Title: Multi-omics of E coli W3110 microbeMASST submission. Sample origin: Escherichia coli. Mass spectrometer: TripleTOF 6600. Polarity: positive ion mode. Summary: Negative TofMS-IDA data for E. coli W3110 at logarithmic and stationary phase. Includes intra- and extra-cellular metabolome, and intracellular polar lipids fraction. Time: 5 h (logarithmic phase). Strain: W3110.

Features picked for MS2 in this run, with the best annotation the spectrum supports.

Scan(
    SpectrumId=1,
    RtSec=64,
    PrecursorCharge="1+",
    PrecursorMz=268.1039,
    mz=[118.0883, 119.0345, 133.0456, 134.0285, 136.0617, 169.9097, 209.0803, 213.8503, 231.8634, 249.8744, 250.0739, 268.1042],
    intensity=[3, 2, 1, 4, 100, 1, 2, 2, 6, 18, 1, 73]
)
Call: C10H14N5O4+; most likely C10H13N5O4 as [M+H]+. No structure assigned. Confidence 0.96.
Structure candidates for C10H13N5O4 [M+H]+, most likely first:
  Adenosine, Nc1ncnc2c1ncn2C1OC(CO)C(O)C1O (38%)
  2-(hydroxymethyl)-5-(2-imino-1H-purin-9-yl)oxolane-3,4-diol, N=c1nc2c(c[nH]1)ncn2C1OC(CO)C(O)C1O (4%)
  not listed (58%)
Peaks:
  136.0617: C5H6N5+
  268.1042: precursor

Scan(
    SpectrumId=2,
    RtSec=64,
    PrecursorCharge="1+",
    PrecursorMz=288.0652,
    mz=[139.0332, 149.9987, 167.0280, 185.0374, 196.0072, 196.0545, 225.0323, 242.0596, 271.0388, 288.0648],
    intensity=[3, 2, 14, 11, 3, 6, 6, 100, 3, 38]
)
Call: C10H14N3O5S+; most likely C10H13N3O5S as [M+H]+. No structure assigned. Confidence 0.98.
Structure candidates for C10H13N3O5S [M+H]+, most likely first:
  NC(CCc1nc(C(=O)NCC(=O)O)cs1)C(=O)O (34%)
  not listed (66%)
Peaks:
  167.0280: C7H7N2OS+
  185.0374: C7H9N2O2S+
  196.0545: C8H10N3OS+
  225.0323: C9H9N2O3S+
  242.0596: C9H12N3O3S+
  288.0648: precursor

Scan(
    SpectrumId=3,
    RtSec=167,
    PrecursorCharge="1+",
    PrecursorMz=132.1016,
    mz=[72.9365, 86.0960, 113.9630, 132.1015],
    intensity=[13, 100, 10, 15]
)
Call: C6H14NO2+; most likely C6H13NO2 as [M+H]+. No structure assigned. Confidence 0.97.
Structure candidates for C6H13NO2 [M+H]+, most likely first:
  Isoleucine, CCC(C)C(N)C(=O)O (30%)
  Leucine, CC(C)CC(N)C(=O)O (5%)
  not listed (65%)
Peaks:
  86.0960: C5H12N+
  132.1015: precursor

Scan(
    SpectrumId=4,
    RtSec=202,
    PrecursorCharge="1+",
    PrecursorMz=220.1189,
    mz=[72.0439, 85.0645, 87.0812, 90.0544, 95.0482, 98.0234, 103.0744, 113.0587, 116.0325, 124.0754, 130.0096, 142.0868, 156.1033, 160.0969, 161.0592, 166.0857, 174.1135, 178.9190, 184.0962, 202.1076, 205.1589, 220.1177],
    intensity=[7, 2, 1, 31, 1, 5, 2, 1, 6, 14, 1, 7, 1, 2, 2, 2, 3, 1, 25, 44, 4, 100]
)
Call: [M+H]+, C9H17NO5, CC(C)(CO)C(O)C(=O)NCCC(=O)O, pantothenic acid [level 2].
Peaks:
  72.0439: C3H6NO+
  85.0645: C5H9O+
  87.0812: C5H11O+
  90.0544: C3H8NO2+
  95.0482: C6H7O+
  98.0234: C4H4NO2+
  103.0744: C5H11O2+ (piece *C(O)C(C)(C)CO)
  113.0587: C6H9O2+
  124.0754: C7H10NO+
  142.0868: C7H12NO2+
  160.0969: C7H14NO3+ (piece *CNC(=O)C(O)C(C)(C)CO)
  184.0962: C9H14NO3+
  202.1076: C9H16NO4+
  220.1177: precursor

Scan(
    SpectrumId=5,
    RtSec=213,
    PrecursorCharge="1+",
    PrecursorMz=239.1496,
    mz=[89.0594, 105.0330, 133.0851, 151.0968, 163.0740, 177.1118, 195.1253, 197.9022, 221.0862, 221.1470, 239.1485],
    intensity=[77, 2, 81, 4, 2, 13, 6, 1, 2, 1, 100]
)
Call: Ion formula C10H23O6+; adduct and structure open. Possibly formed in the source. Confidence 1.00.
Peaks:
  89.0594: C4H9O2+
  133.0851: C6H13O3+
  151.0968: C6H15O4+
  177.1118: C8H17O4+
  239.1485: precursor

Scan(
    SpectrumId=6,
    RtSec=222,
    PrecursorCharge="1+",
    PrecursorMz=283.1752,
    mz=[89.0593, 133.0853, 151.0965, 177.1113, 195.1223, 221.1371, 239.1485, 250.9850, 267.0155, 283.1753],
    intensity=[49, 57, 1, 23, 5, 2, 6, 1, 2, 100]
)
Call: Level 2: Hexaethylene glycol | C12H26O7 | [M+H]+ | OCCOCCOCCOCCOCCOCCO.
Peaks:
  89.0593: C4H9O2+ (piece *CCOCCO)
  133.0853: C6H13O3+ (piece *CCOCCOCCO)
  151.0965: C6H15O4+ (piece *OCCOCCOCCO)
  177.1113: C8H17O4+ (piece *CCOCCOCCOCCO)
  195.1223: C8H19O5+ (piece *OCCOCCOCCOCCO)
  239.1485: C10H23O6+
  283.1753: precursor

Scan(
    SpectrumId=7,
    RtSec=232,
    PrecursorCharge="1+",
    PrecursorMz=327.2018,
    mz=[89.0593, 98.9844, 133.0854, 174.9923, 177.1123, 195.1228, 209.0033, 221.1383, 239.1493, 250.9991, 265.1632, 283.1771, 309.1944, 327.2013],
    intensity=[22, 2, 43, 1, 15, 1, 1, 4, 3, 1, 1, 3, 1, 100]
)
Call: Ion formula C14H31O8+; adduct and structure open. Likely class: Organooxygen compounds. Confidence 1.00.
Peaks:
  89.0593: C4H9O2+
  133.0854: C6H13O3+
  177.1123: C8H17O4+
  221.1383: C10H21O5+
  239.1493: C10H23O6+
  327.2013: precursor

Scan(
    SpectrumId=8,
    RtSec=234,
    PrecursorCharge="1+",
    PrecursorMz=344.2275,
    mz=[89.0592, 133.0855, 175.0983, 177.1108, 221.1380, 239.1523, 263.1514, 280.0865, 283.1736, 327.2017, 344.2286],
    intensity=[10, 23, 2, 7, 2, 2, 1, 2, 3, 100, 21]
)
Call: Best structure, with high confidence: heptaethylene glycol, OCCOCCOCCOCCOCCOCCOCCO (C14H30O8, [M+NH4]+). Confidence 0.97.
Structure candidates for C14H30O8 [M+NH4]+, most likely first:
  heptaethylene glycol, OCCOCCOCCOCCOCCOCCOCCO (97%)
  not listed (3%)
Peaks:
  89.0592: C4H9O2+ (piece *CCOCCO)
  133.0855: C6H13O3+ (piece *CCOCCOCCO)
  177.1108: C8H17O4+ (piece *CCOCCOCCOCCO)
  327.2017: C14H31O8+
  344.2286: precursor

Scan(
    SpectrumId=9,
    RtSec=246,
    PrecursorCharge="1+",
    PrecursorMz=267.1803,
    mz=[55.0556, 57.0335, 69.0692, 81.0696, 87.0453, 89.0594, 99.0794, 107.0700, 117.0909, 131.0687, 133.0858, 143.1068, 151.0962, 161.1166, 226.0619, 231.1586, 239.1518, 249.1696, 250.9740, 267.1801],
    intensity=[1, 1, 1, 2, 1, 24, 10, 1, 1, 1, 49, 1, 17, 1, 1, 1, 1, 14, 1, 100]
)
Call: C12H27O6+; most likely C12H26O6 as [M+H]+. No structure assigned. Confidence 0.97.
Peaks:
  89.0594: C4H9O2+
  99.0794: C6H11O+
  133.0858: C6H13O3+
  151.0962: C6H15O4+
  249.1696: C12H25O5+
  267.1801: precursor

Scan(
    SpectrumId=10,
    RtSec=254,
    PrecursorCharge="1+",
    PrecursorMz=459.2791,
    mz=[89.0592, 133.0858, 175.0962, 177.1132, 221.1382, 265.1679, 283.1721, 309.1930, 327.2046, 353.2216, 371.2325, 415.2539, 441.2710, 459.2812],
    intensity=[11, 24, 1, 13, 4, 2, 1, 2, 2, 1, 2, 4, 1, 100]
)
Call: Neutral formula C20H42O11 ([M+H]+); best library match decaethylene glycol, SMILES OCCOCCOCCOCCOCCOCCOCCOCCOCCOCCO. Stereochemistry is not determined.
Peaks:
  89.0592: C4H9O2+ (piece *CCOCCO)
  133.0858: C6H13O3+ (piece *CCOCCOCCO)
  175.0962: C8H15O4+
  221.1382: C10H21O5+ (piece *CCOCCOCCOCCOCCO)
  283.1721: C12H27O7+ (piece *OCCOCCOCCOCCOCCOCCO)
  415.2539: C18H39O10+
  441.2710: C20H41O10+
  459.2812: precursor

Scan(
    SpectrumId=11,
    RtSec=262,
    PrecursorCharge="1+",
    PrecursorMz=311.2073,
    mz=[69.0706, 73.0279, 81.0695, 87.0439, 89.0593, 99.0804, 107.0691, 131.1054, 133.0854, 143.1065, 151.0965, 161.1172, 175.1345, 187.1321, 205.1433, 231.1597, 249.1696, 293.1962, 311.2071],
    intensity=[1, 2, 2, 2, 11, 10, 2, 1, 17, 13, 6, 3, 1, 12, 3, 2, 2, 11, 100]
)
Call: C14H31O7+; most likely C14H30O7 as [M+H]+. No structure assigned. Confidence 0.94.
Peaks:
  69.0706: C5H9+
  73.0279: C3H5O2+
  81.0695: C6H9+
  87.0439: C4H7O2+
  89.0593: C4H9O2+
  99.0804: C6H11O+
  107.0691: C4H11O3+
  131.1054: C7H15O2+
  133.0854: C6H13O3+
  143.1065: C8H15O2+
  151.0965: C6H15O4+
  161.1172: C8H17O3+
  205.1433: C10H21O4+
  231.1597: C12H23O4+
  249.1696: C12H25O5+
  293.1962: C14H29O6+
  311.2071: precursor

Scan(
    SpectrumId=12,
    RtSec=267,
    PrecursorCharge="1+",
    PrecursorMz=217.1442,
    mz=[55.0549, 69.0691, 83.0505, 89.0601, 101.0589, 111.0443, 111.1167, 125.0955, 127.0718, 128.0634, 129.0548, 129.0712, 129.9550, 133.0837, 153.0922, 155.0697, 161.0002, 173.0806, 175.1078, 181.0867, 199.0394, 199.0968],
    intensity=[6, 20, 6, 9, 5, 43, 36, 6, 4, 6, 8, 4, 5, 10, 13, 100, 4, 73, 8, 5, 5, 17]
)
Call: C11H21O4+; most likely C11H20O4 as [M+H]+. No structure assigned. Confidence 0.93.
Peaks:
  55.0549: C4H7+
  69.0691: C5H9+
  89.0601: C4H9O2+
  101.0589: C5H9O2+
  111.0443: C6H7O2+
  111.1167: C8H15+
  125.0955: C8H13O+
  129.0548: C6H9O3+
  155.0697: C8H11O3+
  173.0806: C8H13O4+

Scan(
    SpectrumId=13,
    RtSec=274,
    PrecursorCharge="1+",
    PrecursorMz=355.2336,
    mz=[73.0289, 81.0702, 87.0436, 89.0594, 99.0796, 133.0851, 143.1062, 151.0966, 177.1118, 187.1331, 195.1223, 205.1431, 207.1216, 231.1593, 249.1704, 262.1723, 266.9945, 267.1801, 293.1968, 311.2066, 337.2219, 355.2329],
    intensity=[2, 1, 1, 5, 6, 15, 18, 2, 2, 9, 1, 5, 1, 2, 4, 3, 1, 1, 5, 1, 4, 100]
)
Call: C16H35O8+; most likely C16H34O8 as [M+H]+. No structure assigned. Likely class: Organooxygen compounds. Confidence 0.95.
Structure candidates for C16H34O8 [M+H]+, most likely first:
  CCC(CO)(COCCOCCO)COCCOCCOCCO (in silico) (15%)
  not listed (85%)
Peaks:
  73.0289: C3H5O2+
  81.0702: C6H9+
  87.0436: C4H7O2+
  89.0594: C4H9O2+
  99.0796: C6H11O+
  133.0851: C6H13O3+
  143.1062: C8H15O2+
  151.0966: C6H15O4+
  177.1118: C8H17O4+
  187.1331: C10H19O3+
  195.1223: C8H19O5+
  205.1431: C10H21O4+
  207.1216: C9H19O5+
  249.1704: C12H25O5+
  267.1801: C12H27O6+
  293.1968: C14H29O6+
  311.2066: C14H31O7+
  337.2219: C16H33O7+
  355.2329: precursor

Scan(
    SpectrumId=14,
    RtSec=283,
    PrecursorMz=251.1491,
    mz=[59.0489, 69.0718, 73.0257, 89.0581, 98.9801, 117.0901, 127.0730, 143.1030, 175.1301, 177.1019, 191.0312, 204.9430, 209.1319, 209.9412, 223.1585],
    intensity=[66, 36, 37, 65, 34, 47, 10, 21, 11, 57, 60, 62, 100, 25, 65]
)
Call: Unknown.

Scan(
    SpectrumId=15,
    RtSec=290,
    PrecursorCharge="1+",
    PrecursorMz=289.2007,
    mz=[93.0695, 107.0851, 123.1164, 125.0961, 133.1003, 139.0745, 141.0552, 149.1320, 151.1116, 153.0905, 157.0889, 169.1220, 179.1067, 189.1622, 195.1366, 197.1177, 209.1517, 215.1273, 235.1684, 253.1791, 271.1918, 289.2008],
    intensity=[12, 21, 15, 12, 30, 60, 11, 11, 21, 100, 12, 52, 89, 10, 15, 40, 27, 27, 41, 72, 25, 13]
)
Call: Ion formula C15H29O5+; adduct and structure open. Confidence 0.94.
Peaks:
  93.0695: C7H9+
  107.0851: C8H11+
  123.1164: C9H15+
  125.0961: C8H13O+
  133.1003: C10H13+
  139.0745: C8H11O2+
  141.0552: C7H9O3+
  149.1320: C11H17+
  151.1116: C10H15O+
  153.0905: C9H13O2+
  169.1220: C10H17O2+
  189.1622: C14H21+
  195.1366: C12H19O2+
  209.1517: C13H21O2+
  215.1273: C11H19O4+
  235.1684: C15H23O2+
  253.1791: C15H25O3+
  289.2008: precursor

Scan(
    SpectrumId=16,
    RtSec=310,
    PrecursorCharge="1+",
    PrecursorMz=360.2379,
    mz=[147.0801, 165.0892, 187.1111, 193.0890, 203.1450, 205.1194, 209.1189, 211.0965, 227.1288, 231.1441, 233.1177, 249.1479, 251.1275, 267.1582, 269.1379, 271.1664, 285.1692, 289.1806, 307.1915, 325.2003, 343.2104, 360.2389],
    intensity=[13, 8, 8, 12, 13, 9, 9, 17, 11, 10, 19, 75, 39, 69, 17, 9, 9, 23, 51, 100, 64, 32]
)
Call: C18H34NO6+; most likely C18H30O6 as [M+NH4]+. No structure assigned. Confidence 0.97.
Peaks:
  147.0801: C10H11O+
  187.1111: C13H15O+
  227.1288: C15H17NO+•
  249.1479: C15H21O3+
  267.1582: C15H23O4+
  271.1664: C18H23O2+
  285.1692: C15H25O5+
  289.1806: C18H25O3+
  307.1915: C18H27O4+
  325.2003: C18H29O5+
  343.2104: C18H31O6+
  360.2389: precursor

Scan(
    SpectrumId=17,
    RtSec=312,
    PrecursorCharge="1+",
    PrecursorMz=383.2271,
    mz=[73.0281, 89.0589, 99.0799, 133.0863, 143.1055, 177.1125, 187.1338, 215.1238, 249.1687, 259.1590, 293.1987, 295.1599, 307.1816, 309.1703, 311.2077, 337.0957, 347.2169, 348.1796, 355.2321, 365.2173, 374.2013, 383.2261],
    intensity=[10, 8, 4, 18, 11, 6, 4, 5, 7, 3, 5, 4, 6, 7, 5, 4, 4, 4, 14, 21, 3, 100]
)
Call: Formula C17H34O9 ([M+H]+), rings plus double bonds: 1. No structure assigned.
Peaks:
  73.0281: C3H5O2+
  89.0589: C4H9O2+
  99.0799: C6H11O+
  133.0863: C6H13O3+
  143.1055: C8H15O2+
  177.1125: C8H17O4+
  249.1687: C12H25O5+
  355.2321: C16H35O8+
  365.2173: C17H33O8+
  383.2261: precursor

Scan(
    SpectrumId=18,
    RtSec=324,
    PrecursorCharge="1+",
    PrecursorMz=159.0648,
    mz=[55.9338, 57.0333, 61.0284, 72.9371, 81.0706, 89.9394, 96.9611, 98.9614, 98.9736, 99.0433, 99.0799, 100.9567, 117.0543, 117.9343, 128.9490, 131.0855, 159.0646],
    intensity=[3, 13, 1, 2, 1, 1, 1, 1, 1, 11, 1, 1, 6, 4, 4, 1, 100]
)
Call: Ion formula C7H11O4+; adduct and structure open. Confidence 1.00.
Structure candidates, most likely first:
  Glyceryl diacetate, CC(=O)OCC(CO)OC(C)=O as [M+H-H2O]+ (30%)
  (3-acetyloxy-2-hydroxypropyl) acetate, CC(=O)OCC(O)COC(C)=O as [M+H-H2O]+ (19%)
  2-acetyloxyprop-1-enyl acetate, CC(=O)OC=C(C)OC(C)=O as [M+H]+ (5%)
  not listed (46%)
Peaks:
  57.0333: C3H5O+
  61.0284: C2H5O2+
  81.0706: C6H9+
  99.0433: C5H7O2+
  117.0543: C5H9O3+
  159.0646: precursor

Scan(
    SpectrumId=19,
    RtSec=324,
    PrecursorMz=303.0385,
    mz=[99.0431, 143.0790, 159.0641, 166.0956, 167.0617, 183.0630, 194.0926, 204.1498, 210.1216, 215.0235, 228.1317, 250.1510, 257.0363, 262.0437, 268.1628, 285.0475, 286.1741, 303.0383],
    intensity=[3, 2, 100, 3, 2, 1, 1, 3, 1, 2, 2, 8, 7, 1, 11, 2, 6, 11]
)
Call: No annotation.

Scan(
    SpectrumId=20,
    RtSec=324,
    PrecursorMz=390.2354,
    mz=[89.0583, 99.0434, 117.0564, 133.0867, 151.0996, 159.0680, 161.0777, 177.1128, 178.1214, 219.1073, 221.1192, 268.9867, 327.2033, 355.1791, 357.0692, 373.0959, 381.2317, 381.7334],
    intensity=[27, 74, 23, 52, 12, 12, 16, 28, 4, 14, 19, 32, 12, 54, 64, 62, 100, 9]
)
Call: Not annotated.
